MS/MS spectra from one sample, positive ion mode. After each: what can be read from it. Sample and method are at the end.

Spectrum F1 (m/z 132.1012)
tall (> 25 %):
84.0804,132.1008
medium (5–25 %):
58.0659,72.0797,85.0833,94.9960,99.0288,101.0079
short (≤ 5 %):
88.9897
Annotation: Likely formula C6H13NO2 ([M+H]+, ion C6H14NO2+). RT = 0.2 min.
Peak formulas, by exact mass: 72.0797 C4H10N+ loss of C2H4O2; 84.0804 C5H10N+ loss of CH4O2; 132.1008 C6H14NO2+ (precursor)
Candidates for C6H13NO2 [M+H]+, with the chance of each: 4-(2-Hydroxyethyl)morpholine, OCCN1CCOCC1 12%; something else 88%

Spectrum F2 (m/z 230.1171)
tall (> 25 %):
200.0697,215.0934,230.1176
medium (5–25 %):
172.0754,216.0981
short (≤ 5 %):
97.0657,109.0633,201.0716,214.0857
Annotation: Likely formula C14H15NO2 ([M+H]+, ion C14H16NO2+). RT = 0.8 min.
Peak formulas, by exact mass: 172.0754 C11H10NO+ loss of C3H6O; 200.0697 C12H10NO2+ loss of C2H6; 215.0934 C13H13NO2+•; 230.1176 C14H16NO2+ (precursor)

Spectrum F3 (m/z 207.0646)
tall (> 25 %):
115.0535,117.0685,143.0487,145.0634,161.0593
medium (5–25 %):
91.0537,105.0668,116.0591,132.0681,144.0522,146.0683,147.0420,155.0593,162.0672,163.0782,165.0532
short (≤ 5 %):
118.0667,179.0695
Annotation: Ion formula C11H11O4+; adduct and structure open. RT = 3.6 min.
Peak formulas, by exact mass: 91.0537 C7H7+ loss of C4H4O4; 115.0535 C9H7+ loss of C2H4O4; 117.0685 C9H9+ loss of C2H2O4; 143.0487 C10H7O+ loss of CH2O2 + H2O; 145.0634 C10H9O+ loss of CH2O3; 161.0593 C10H9O2+ loss of CH2O2; 162.0672 C10H10O2+•; 165.0532 C9H9O3+ loss of C2H2O; 179.0695 C10H11O3+ loss of CO

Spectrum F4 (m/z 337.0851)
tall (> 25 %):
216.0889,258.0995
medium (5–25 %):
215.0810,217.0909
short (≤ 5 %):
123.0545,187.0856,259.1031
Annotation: Likely formula C15H16N2O5S ([M+H]+, ion C15H17N2O5S+). RT = 3.9 min.
Peak formulas, by exact mass: 187.0856 C11H11N2O+ loss of C4H6O4S; 215.0810 C12H11N2O2+ loss of C3H6O3S; 216.0889 C12H12N2O2+•; 258.0995 C14H14N2O3+•
Candidates for C15H16N2O5S [M+H]+, with the chance of each: CC(=O)Nc1ccc(NS(C)(=O)=O)c(Oc2ccc(O)cc2)c1 30%; something else 70%

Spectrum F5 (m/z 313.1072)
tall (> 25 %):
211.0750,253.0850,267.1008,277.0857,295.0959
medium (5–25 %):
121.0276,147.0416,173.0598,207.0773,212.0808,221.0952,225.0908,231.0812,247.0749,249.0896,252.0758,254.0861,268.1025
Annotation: Ion formula C18H17O5+; adduct and structure open. RT = 3.9 min.
Peak formulas, by exact mass: 121.0276 C7H5O2+ loss of C11H12O3; 173.0598 C11H9O2+ loss of C7H8O3; 211.0750 C14H11O2+ loss of C4H6O3; 221.0952 C16H13O+ loss of C2H4O4; 225.0908 C15H13O2+ loss of C3H4O3; 247.0749 C17H11O2+ loss of CH6O3; 249.0896 C17H13O2+ loss of CH2O2 + H2O; 253.0850 C16H13O3+ loss of C2H4O2; 267.1008 C17H15O3+ loss of CH2O2; 277.0857 C18H13O3+ loss of 2 H2O; 295.0959 C18H15O4+ loss of H2O

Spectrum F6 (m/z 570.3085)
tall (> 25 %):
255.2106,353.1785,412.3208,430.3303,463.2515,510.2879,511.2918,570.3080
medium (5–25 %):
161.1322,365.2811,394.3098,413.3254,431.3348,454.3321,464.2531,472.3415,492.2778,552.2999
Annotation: Likely formula C29H47NO8S ([M+H]+, ion C29H48NO8S+). RT = 4.7 min.
Peak formulas, by exact mass: 161.1322 C12H17+; 255.2106 C19H27+; 365.2811 C26H37O+; 394.3098 C27H40NO+ loss of C2H8O7S; 412.3208 C27H42NO2+ loss of C2H6O6S; 430.3303 C27H44NO3+ loss of C2H4O5S; 454.3321 C26H48NO3S+ loss of C3O5; 472.3415 C29H46NO4+ loss of H2O4S; 510.2879 C27H44NO6S+ loss of C2H4O2; 570.3080 C29H48NO8S+ (precursor)

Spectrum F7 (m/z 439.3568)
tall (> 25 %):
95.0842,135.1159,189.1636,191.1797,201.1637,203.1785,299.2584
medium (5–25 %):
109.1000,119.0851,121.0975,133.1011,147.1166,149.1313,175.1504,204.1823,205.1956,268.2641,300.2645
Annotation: Ion formula C30H47O2+; adduct and structure open. RT = 6.6 min.
Peak formulas, by exact mass: 95.0842 C7H11+; 109.1000 C8H13+; 119.0851 C9H11+; 133.1011 C10H13+; 135.1159 C10H15+; 147.1166 C11H15+; 149.1313 C11H17+; 189.1636 C14H21+; 201.1637 C15H21+; 203.1785 C15H23+

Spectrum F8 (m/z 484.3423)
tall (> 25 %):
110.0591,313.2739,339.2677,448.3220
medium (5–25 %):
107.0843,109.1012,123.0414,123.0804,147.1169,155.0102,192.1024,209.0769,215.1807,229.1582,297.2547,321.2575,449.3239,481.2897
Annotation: Likely formula C30H45NO4 ([M+H]+, ion C30H46NO4+). Likely class: Steroids and steroid derivatives. RT = 7.1 min.
Peak formulas, by exact mass: 107.0843 C8H11+; 109.1012 C8H13+; 110.0591 C6H8NO+; 147.1169 C11H15+; 229.1582 C16H21O+; 313.2739 C22H35N+•; 339.2677 C24H35O+ loss of C6H11NO3
Candidates for C30H45NO4 [M+H]+, with the chance of each: CC(CCC(=O)Nc1ccccc1O)C1CCC2C3CCC4CC(O)CCC4(C)C3CC(O)C12C (in silico) 17%; CC(CCC(=O)Nc1ccc(O)cc1)C1CCC2C3CCC4CC(O)CCC4(C)C3CC(O)C12C (in silico) 3%; something else 80%

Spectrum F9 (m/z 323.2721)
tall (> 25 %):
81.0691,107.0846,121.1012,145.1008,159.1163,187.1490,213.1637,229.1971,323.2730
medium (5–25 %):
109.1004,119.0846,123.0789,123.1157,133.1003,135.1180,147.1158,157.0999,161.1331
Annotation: Ion formula C24H35+; adduct and structure open. RT = 7.4 min.
Peak formulas, by exact mass: 81.0691 C6H9+; 107.0846 C8H11+; 109.1004 C8H13+; 119.0846 C9H11+; 123.1157 C9H15+; 133.1003 C10H13+ loss of C14H22; 145.1008 C11H13+ loss of C13H22; 147.1158 C11H15+ loss of C13H20; 157.0999 C12H13+ loss of C12H22; 159.1163 C12H15+ loss of C12H20; 213.1637 C16H21+ loss of C8H14; 323.2730 C24H35+ (precursor)

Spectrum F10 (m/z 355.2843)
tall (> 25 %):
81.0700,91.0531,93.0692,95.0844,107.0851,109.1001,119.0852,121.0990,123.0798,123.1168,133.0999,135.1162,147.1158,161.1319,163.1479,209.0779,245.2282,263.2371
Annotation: Likely formula C21H38O4 ([M+H]+, ion C21H39O4+). RT = 8.1 min.
Peak formulas, by exact mass: 81.0700 C6H9+; 91.0531 C7H7+; 93.0692 C7H9+; 95.0844 C7H11+; 107.0851 C8H11+; 109.1001 C8H13+; 119.0852 C9H11+; 123.1168 C9H15+; 133.0999 C10H13+; 135.1162 C10H15+; 147.1158 C11H15+; 161.1319 C12H17+ loss of C9H22O4; 163.1479 C12H19+ loss of C9H20O4

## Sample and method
Study organism: Homo sapiens
Mass spectrometer: maXis
Method: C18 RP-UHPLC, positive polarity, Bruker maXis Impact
Extract: ethanol
Dataset: CIAO C18-LC-MS/MS Positive Polarity
Repository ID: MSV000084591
